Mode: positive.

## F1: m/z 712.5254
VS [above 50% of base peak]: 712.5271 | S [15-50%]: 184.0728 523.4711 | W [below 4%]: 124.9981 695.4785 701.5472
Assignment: ether phosphatidylcholine; PC O-32:4; C40H74NO7P; [M+H]+. Sum composition; the individual chains are not resolved. It comes off at 5.2 min.
Peak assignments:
184.0728 C5H15NO4P+
523.4711 C33H63O4+
712.5271 precursor

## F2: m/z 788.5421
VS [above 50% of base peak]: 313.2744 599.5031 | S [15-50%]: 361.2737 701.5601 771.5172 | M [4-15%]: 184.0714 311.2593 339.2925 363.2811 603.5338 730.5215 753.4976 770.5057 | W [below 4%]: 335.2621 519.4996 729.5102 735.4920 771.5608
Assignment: Level 3: PG 36:4 | C42H75O10P | [M+NH4]+. It comes off at 5.2 min.
Peak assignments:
311.2593 C19H35O3+
313.2744 C19H37O3+
361.2737 C23H37O3+
599.5031 C39H67O4+
603.5338 C39H71O4+
771.5172 C42H76O10P+ loss of NH3

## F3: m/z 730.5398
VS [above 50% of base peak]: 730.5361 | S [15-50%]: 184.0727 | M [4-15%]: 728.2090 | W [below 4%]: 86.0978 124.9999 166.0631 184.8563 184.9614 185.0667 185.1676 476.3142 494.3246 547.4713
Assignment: Lipid: PC 32:2 (C40H76NO8P, [M+H]+). Sum composition; the individual chains are not resolved. It comes off at 5.4 min.
Peak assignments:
124.9999 C2H6O4P+
184.0727 C5H15NO4P+
476.3142 C24H47NO6P+
494.3246 C24H49NO7P+
730.5361 precursor

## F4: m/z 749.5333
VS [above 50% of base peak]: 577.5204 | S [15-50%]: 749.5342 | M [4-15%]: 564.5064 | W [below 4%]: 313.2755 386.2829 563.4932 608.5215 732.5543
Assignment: C40H78O10P+; most likely C40H77O10P as [M+H]+. No structure assigned. Likely class: Glycerophospholipids. It comes off at 5.9 min.
Peak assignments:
577.5204 C37H69O4+
749.5342 precursor

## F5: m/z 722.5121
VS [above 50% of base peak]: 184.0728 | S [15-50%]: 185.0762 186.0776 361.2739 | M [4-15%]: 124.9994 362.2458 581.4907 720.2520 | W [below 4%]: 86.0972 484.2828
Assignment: Composition C41H73NO7P+; not identified further. Likely class: Glycerophospholipids. It comes off at 6.1 min.
Peak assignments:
124.9994 C2H6O4P+
184.0728 C5H15NO4P+
361.2739 C23H37O3+

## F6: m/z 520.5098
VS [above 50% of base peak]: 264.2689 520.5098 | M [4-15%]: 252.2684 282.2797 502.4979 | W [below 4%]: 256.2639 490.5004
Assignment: Composition C34H66NO2+; not identified further. Likely class: Sphingolipids. It comes off at 6.8 min.
Peak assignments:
252.2684 C17H34N+
264.2689 C18H34N+
282.2797 C18H36NO+
502.4979 C34H64NO+ loss of H2O
520.5098 precursor

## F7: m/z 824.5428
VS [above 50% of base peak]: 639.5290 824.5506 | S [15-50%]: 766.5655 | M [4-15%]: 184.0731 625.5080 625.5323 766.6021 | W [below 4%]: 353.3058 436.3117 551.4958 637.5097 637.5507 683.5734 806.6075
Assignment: Lipid: PS 39:5 (C45H78NO10P, [M+H]+). It comes off at 5.9 min.
Peak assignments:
625.5323 C38H74O4P+
824.5506 precursor

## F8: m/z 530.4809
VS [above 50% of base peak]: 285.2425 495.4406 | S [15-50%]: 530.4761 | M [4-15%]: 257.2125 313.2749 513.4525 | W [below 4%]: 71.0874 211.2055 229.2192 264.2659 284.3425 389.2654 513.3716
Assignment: DG 14:0_14:0, C31H60O5, [M+NH4]+; diacylglycerol by its class-specific fragments. Branching and the place of the chain on the backbone are not determined. It comes off at 6.7 min.
Peak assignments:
257.2125 C15H29O3+
285.2425 C17H33O3+
313.2749 C19H37O3+
495.4406 C31H59O4+ loss of H2O + NH3
513.4525 C31H61O5+ loss of NH3
530.4761 precursor

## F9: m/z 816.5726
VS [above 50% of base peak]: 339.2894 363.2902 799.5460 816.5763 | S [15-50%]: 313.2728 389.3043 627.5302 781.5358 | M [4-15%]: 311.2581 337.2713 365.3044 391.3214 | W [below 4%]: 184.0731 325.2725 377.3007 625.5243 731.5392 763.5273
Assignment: C44H83NO10P+; most likely C44H79O10P as [M+NH4]+. No structure assigned. Likely class: Glycerophospholipids. It comes off at 5.5 min.
Peak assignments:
311.2581 C19H35O3+
313.2728 C19H37O3+
337.2713 C21H37O3+
339.2894 C21H39O3+
363.2902 C23H39O3+
365.3044 C23H41O3+
389.3043 C25H41O3+
391.3214 C25H43O3+
781.5358 C44H78O9P+ loss of H2O + NH3
799.5460 C44H80O10P+ loss of NH3
816.5763 precursor

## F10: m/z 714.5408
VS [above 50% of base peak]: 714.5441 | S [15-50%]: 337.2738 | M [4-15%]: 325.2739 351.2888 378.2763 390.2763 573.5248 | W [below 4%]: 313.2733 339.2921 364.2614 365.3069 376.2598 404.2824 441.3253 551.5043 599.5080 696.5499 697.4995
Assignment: C40H77NO7P+; most likely C40H76NO7P as [M+H]+. No structure assigned. Likely class: Glycerophospholipids. It comes off at 6.9 min.
Peak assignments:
313.2733 C19H37O3+
325.2739 C20H37O3+
337.2738 C21H37O3+
339.2921 C24H37N+•
351.2888 C22H39O3+
365.3069 C23H41O3+
376.2598 C19H39NO4P+
551.5043 C35H67O4+
573.5248 C38H69O3+
714.5441 precursor

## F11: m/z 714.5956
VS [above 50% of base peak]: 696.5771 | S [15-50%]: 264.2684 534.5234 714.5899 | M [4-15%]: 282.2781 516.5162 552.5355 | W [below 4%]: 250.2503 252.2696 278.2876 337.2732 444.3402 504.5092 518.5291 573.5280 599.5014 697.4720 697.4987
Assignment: C41H80NO8+; most likely C41H79NO8 as [M+H]+. No structure assigned. Likely class: Sphingolipids. It comes off at 6.5 min.
Peak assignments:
264.2684 C18H34N+
282.2781 C18H36NO+
516.5162 C35H66NO+
534.5234 C35H68NO2+
552.5355 C35H70NO3+
696.5771 C41H78NO7+ loss of H2O
714.5899 precursor

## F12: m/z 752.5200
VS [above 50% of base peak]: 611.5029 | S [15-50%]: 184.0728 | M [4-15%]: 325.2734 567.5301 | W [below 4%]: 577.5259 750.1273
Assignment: Composition C42H75NO8P+; not identified further. Likely class: Glycerophospholipids. It comes off at 6.1 min.
Peak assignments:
184.0728 C5H15NO4P+
325.2734 C20H37O3+
611.5029 C40H67O4+

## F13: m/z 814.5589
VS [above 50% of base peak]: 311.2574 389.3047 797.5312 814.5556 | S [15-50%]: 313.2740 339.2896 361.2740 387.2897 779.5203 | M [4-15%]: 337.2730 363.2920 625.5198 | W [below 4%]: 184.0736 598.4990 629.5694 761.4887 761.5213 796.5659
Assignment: C44H81NO10P+; most likely C44H77O10P as [M+NH4]+. No structure assigned. Likely class: Glycerophospholipids. It comes off at 5.1 min.
Peak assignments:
311.2574 C19H35O3+
313.2740 C19H37O3+
337.2730 C21H37O3+
339.2896 C21H39O3+
361.2740 C23H37O3+
387.2897 C25H39O3+
389.3047 C25H41O3+
779.5203 C44H76O9P+ loss of H2O + NH3
797.5312 C44H78O10P+ loss of NH3
814.5556 precursor

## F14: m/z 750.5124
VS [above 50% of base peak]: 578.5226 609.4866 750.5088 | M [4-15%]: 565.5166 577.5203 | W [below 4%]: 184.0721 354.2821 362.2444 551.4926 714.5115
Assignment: Fragments are those of a phosphatidylethanolamine. Mass fits PE 37:6, C42H72NO8P, as [M+H]+. Sum composition; the individual chains are not resolved. It comes off at 5.9 min.
Peak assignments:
565.5166 C36H69O4+
577.5203 C37H69O4+
609.4866 C40H65O4+
750.5088 precursor

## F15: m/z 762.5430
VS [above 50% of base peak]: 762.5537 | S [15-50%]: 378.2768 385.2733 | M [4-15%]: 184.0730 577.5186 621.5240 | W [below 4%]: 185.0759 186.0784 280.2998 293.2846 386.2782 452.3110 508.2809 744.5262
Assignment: Composition C44H77NO7P+; not identified further. Likely class: Glycerophospholipids. It comes off at 6.8 min.
Peak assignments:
184.0730 C5H15NO4P+
508.2809 C27H43NO6P+
577.5186 C37H69O4+
621.5240 C42H69O3+

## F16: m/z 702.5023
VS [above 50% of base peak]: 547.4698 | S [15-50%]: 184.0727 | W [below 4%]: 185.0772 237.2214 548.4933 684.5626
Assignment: C38H73NO8P+; most likely C38H72NO8P as [M+H]+. No structure assigned. Likely class: Glycerophospholipids. It comes off at 5.6 min.
Peak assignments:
184.0727 C5H15NO4P+
547.4698 C35H63O4+
Possible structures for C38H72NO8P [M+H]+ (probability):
CCCCCCC=CCCCCCCCC(=O)OCC(COP(=O)(O)OCCNC)OC(=O)CCCCCCCC=CCCCCCC 0.46
something else 0.54

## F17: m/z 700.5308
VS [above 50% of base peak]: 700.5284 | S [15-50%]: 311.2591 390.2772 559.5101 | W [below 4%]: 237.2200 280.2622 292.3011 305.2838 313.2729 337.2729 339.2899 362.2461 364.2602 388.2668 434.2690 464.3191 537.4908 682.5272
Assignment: C39H75NO7P+; most likely C39H74NO7P as [M+H]+. No structure assigned. Likely class: Glycerophospholipids. It comes off at 6.6 min.
Peak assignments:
292.3011 C20H38N+
311.2591 C19H35O3+
337.2729 C21H37O3+
339.2899 C21H39O3+
390.2772 C20H41NO4P+
434.2690 C21H41NO6P+
559.5101 C37H67O3+
700.5284 precursor

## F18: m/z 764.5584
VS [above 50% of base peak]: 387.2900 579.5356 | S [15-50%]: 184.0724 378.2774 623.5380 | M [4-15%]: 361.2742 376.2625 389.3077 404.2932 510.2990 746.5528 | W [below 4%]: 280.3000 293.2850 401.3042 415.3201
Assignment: Composition C44H79NO7P+; not identified further. Likely class: Glycerophospholipids. It comes off at 6.9 min.
Peak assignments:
184.0724 C5H15NO4P+
361.2742 C23H37O3+
387.2900 C25H39O3+
510.2990 C27H45NO6P+
579.5356 C37H71O4+
746.5528 C44H77NO6P+ loss of H2O

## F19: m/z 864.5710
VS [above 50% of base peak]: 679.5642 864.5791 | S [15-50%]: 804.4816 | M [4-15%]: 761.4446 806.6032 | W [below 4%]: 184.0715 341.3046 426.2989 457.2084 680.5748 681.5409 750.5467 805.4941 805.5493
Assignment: Fragments are those of a phosphatidylserine. Mass fits PS 42:6, C48H82NO10P, as [M+H]+. It comes off at 6.4 min.

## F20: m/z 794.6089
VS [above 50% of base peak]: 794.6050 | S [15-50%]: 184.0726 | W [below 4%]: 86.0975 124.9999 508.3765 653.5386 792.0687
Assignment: [M+H]+ of PC O-38:5, C46H84NO7P (rule-based lipid annotation). Sum composition; the individual chains are not resolved. It comes off at 6.6 min.
Peak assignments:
124.9999 C2H6O4P+
184.0726 C5H15NO4P+
794.6050 precursor

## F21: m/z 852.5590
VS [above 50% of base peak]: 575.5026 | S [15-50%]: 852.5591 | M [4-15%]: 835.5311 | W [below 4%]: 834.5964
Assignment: C43H83NO13P+; most likely C43H79O13P as [M+NH4]+. No structure assigned. Likely class: Glycerophospholipids. It comes off at 5.3 min.
Peak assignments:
575.5026 C37H67O4+
835.5311 C43H80O13P+ loss of NH3
852.5591 precursor

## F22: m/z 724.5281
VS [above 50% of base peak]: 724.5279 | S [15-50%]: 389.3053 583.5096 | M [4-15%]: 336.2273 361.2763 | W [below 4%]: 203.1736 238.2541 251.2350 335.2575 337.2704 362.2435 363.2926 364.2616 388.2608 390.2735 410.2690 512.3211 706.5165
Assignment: C41H75NO7P+; most likely C41H74NO7P as [M+H]+. No structure assigned. Likely class: Glycerophospholipids. It comes off at 6.4 min.
Peak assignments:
335.2575 C21H35O3+
336.2273 C16H35NO4P+
389.3053 C25H41O3+
583.5096 C39H67O3+
724.5279 precursor

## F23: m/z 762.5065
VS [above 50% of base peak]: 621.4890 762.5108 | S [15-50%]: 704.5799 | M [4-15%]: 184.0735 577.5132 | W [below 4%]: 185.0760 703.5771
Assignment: Composition C43H73NO8P+; not identified further. Likely class: Glycerophospholipids. It comes off at 5.7 min.
Peak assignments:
184.0735 C5H15NO4P+
621.4890 C41H65O4+
762.5108 precursor

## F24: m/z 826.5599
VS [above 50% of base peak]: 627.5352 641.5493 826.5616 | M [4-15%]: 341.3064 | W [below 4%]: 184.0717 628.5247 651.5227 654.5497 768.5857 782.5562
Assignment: phosphatidylserine; PS 39:4; C45H80NO10P; [M+H]+. Only the total of carbons and double bonds is known. It comes off at 6.2 min.
Peak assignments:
341.3064 C21H41O3+
627.5352 C41H71O4+
641.5493 C42H73O4+
826.5616 precursor

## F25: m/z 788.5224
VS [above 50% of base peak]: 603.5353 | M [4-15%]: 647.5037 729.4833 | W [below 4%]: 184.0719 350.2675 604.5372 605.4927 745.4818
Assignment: [M+Na]+ of PE 38:5, C43H76NO8P. Another ion of the same compound would help confirm this. It comes off at 6.4 min.

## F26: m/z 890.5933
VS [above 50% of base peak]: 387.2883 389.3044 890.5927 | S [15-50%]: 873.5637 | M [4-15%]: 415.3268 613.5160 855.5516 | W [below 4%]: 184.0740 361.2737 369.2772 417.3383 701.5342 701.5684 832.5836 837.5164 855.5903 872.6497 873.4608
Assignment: C50H85NO10P+; most likely C50H81O10P as [M+NH4]+. No structure assigned. Likely class: Glycerophospholipids. It comes off at 5.4 min.
Peak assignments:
387.2883 C25H39O3+
389.3044 C25H41O3+
613.5160 C40H69O4+
855.5516 C50H80O9P+ loss of H2O + NH3
873.5637 C50H82O10P+ loss of NH3
890.5927 precursor

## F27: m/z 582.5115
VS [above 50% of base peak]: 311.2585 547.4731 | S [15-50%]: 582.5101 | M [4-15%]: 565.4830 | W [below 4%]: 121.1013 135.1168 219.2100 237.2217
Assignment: Fragments are those of a diacylglycerol. Mass fits DG 16:1_16:1, C35H64O5, as [M+NH4]+. It comes off at 6.9 min.
Peak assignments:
311.2585 C19H35O3+
547.4731 C35H63O4+ loss of H2O + NH3
565.4830 C35H65O5+ loss of NH3
582.5101 precursor

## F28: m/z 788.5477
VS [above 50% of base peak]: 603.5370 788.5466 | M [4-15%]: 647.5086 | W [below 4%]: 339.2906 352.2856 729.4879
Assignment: Lipid: PS 36:2 (C42H78NO10P, [M+H]+). Sum composition; the individual chains are not resolved. It comes off at 5.9 min.
Peak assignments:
603.5370 C39H71O4+
788.5466 precursor

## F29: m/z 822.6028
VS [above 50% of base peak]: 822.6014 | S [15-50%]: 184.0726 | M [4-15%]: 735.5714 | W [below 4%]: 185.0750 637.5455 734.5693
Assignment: Composition C47H85NO8P+; not identified further. Likely class: Glycerophospholipids. It comes off at 6.4 min.
Peak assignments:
184.0726 C5H15NO4P+
822.6014 precursor

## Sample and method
Sample origin: Mus musculus
Sample: treatment: adipocyte conditioned medium, BSA; material: macrophages; method: QTOF positive mode; genotype: wild type
Title: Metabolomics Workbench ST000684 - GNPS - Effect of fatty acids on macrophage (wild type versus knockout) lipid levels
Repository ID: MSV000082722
